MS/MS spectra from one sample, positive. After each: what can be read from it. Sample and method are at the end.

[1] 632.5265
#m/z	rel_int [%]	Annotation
597.4856	100	C39H65O4+ (H2O + NH3 lost)
632.5258	72	C39H70NO5+ precursor
615.4980	59	C39H67O5+ (NH3 lost)
337.2744	33	C21H37O3+
335.2585	21	C21H35O3+
261.2183	5
Result: Lipid: DG 18:2_18:3 (C39H66O5, [M+NH4]+). Eluted at 6.9 min.

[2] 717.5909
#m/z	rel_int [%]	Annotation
717.5887	100	C40H82N2O6P+ precursor
184.0726	70	C5H15NO4P+
699.5801	11	C40H80N2O5P+ (H2O lost)
125.0000	5	C2H6O4P+
715.3016	5
Result: sphingomyelin; SM 35:1;O2; C40H81N2O6P; [M+H]+. Eluted at 6.2 min.

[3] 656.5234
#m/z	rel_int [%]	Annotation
656.5278	100	C41H70NO5+ precursor
621.4910	64	C41H65O4+ (H2O + NH3 lost)
337.2737	51	C21H37O3+
639.4992	46	C41H67O5+ (NH3 lost)
335.2584	18	C21H35O3+
285.2245	11
267.2104	9	C20H27+
591.3680	8
359.2497	6
201.1618	5
579.3282	4
339.2861	4
135.1216	4
309.0486	4
361.2817	4
311.2515	3
203.1823	3
549.3076	3
Result: C41H70NO5+; most likely C41H66O5 as [M+NH4]+. No structure assigned. (p = 0.95). Eluted at 6.9 min.

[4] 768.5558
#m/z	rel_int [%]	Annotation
627.5352	100	C41H71O4+ (C2H8NO4P lost)
184.0730	46	C5H15NO4P+
341.3061	10	C21H41O3+
Result: Composition C43H79NO8P+; not identified further. (p = 0.99). Eluted at 6.9 min.

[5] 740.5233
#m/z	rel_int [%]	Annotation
599.5031	100	C39H67O4+ (C2H8NO4P lost)
740.5233	62	C41H75NO8P+ precursor
313.2735	10	C19H37O3+
Result: Composition C41H75NO8P+; not identified further. (p = 1.00). Eluted at 6.4 min.

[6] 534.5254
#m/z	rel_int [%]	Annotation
534.5233	100	C35H68NO2+ precursor
264.2685	69	C18H34N+
516.5126	12	C35H66NO+ (H2O lost)
282.2782	10	C18H36NO+
252.2684	6	C17H34N+
504.5114	3	C34H66NO+ (CH2O lost)
Result: Composition C35H68NO2+; not identified further. (p = 1.00). Eluted at 7.1 min.

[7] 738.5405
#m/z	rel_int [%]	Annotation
738.5513	100	C42H77NO7P+ precursor
361.2751	21	C23H37O3+
378.2776	12
597.5200	9	C40H69O3+ (C2H8NO4P lost)
580.5469	3	C40H70NO+ (C2H7O6P lost)
389.3016	2
184.0726	2	C5H15NO4P+
720.5481	2
484.2911	2
293.2853	1	C20H37O+
280.3065	1
186.0755	1	C8H12NO4+
350.2422	1
Result: Composition C42H77NO7P+; not identified further. Likely class: Glycerophospholipids. (p = 1.00). Eluted at 6.8 min.

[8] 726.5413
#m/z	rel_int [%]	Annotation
726.5450	100	C41H77NO7P+ precursor
337.2755	40
390.2784	23
585.5253	22	C39H69O3+ (C2H8NO4P lost)
363.2913	4
460.2860	3
364.2646	2	C25H34NO+
708.5347	2	C41H75NO6P+ (H2O lost)
Result: [M+H]+ of PE O-36:4, C41H76NO7P. (p = 0.99). Eluted at 6.9 min.

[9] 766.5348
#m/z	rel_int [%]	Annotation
766.5367	100	C41H78NNaO8P+ precursor
707.4619	14	C38H69NaO8P+ (C3H9N lost)
583.4706	11
625.5091	3
561.4899	2
708.5462	2
728.5207	1
146.9814	1	C2H5NaO4P+
184.0729	1
Result: Composition C41H78NNaO8P+; not identified further. (p = 0.98). Eluted at 6.0 min.

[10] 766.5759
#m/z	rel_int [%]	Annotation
766.5713	100	C44H81NO7P+ precursor
625.5076	22
184.0727	17	C5H15NO4P+
581.5409	4
624.5027	2
758.5699	2
623.5034	2
580.5353	1
Result: [M+H]+ of PC O-36:5, C44H80NO7P (rule-based lipid annotation). Sum composition; the individual chains are not resolved. Eluted at 6.3 min.

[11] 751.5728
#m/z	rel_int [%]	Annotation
751.5706	100	C41H81N2NaO6P+ precursor
692.4964	24	C38H72NNaO6P+ (C3H9N lost)
568.5046	14
Result: [M+Na]+ of SM 36:2;O2, C41H81N2O6P. (p = 0.96). Eluted at 6.1 min.

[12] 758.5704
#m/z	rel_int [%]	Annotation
758.5659	100	C42H81NO8P+ precursor
184.0726	28	C5H15NO4P+
756.1511	7
124.9999	4	C2H6O4P+
496.3393	3	C24H51NO7P+
184.8568	3
185.0654	3
185.1682	2
86.0977	2
184.9652	2
502.3274	1	C26H49NO6P+
575.5016	1	C37H67O4+ (C5H14NO4P lost)
Result: Level 3: PC 34:2 | C42H80NO8P | [M+H]+. Sum composition; the individual chains are not resolved. Eluted at 6.3 min.

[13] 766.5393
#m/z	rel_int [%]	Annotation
184.0730	100	C5H15NO4P+
625.5197	91	C41H69O4+ (C2H8NO4P lost)
339.2903	8	C21H39O3+
526.3268	6	C28H49NO6P+
764.1277	5
Result: Composition C43H77NO8P+; not identified further. (p = 1.00). Eluted at 6.5 min.

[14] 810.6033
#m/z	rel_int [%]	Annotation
810.5988	100	C46H85NO8P+ precursor
184.0726	23	C5H15NO4P+
808.0157	5
124.9999	2	C2H6O4P+
524.3719	2	C26H55NO7P+
184.9625	1
184.8564	1
185.1684	1
86.0976	1
185.0692	1
Result: Level 3: PC 38:4 | C46H84NO8P | [M+H]+. Only the total of carbons and double bonds is known. Eluted at 6.9 min.

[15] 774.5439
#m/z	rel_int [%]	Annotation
385.2746	100	C25H37O3+
184.0732	67	C5H15NO4P+
390.2763	56
633.5240	33	C43H69O3+ (C2H8NO4P lost)
185.0758	20
186.0773	8
508.2822	7	C27H43NO6P+
Result: Composition C45H77NO7P+; not identified further. Likely class: Glycerophospholipids. (p = 1.00). Eluted at 6.7 min.

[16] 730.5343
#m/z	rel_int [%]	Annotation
589.5154	100	C38H69O4+ (C2H8NO4P lost)
184.0732	19	C5H15NO4P+
Result: Composition C40H77NO8P+; not identified further. Likely class: Glycerophospholipids. (p = 0.98). Eluted at 6.7 min.

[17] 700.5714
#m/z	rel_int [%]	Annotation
682.5618	100	C40H76NO7+ (H2O lost)
700.5710	57	C40H78NO8+ precursor
520.5079	46	C34H66NO2+ (C6H12O6 lost)
264.2683	34	C18H34N+
502.4983	12	C34H64NO+ (C6H14O7 lost)
538.5229	7
Result: Level 3: HexCer 18:1;O2/16:0 | C40H77NO8 | [M+H]+. Double-bond positions are not determined. Eluted at 6.2 min.

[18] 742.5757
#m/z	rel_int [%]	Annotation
742.5717	100	C42H81NO7P+ precursor
184.0723	31	C5H15NO4P+
601.5187	27	C39H69O4+ (C3H12NO3P lost)
502.3274	3	C26H49NO6P+
740.2028	2
480.3429	1	C24H51NO6P+
Result: ether phosphatidylcholine; PC O-34:3; C42H80NO7P; [M+H]+. Sum composition; the individual chains are not resolved. Eluted at 6.6 min.

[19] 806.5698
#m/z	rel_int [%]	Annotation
806.5695	100	C46H81NO8P+ precursor
184.0727	20	C5H15NO4P+
803.9993	5
124.9999	2	C2H6O4P+
496.3407	2
184.8570	1
184.9620	1
185.1679	1
185.0663	1
86.0975	1
550.3309	1	C30H49NO6P+
Result: Fragments are those of a phosphatidylcholine. Mass fits PC 38:6, C46H80NO8P, as [M+H]+. Eluted at 6.1 min.

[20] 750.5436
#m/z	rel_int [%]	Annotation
750.5428	100	C43H77NO7P+ precursor
361.2740	34	C23H37O3+
387.2895	33	C25H39O3+
609.5238	27	C41H69O3+ (C2H8NO4P lost)
390.2770	23
364.2611	13
484.2842	4	C25H43NO6P+
732.5333	3	C43H75NO6P+ (H2O lost)
510.2965	2	C27H45NO6P+
203.1790	2	C15H23+
269.2263	1	C20H29+
Result: C43H77NO7P+; most likely C43H76NO7P as [M+H]+. No structure assigned. (p = 0.98). Eluted at 6.7 min.

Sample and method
Study design: Tibialis anterior muscle from wild type mice and mdx/mTR mice, a model of muscular dystrophy, was profiled by metabolomics and shotgun lipidomics. The two genotype groups (6 mice each) are compared.
Run type: pooled QC
Method: positive mode
Project: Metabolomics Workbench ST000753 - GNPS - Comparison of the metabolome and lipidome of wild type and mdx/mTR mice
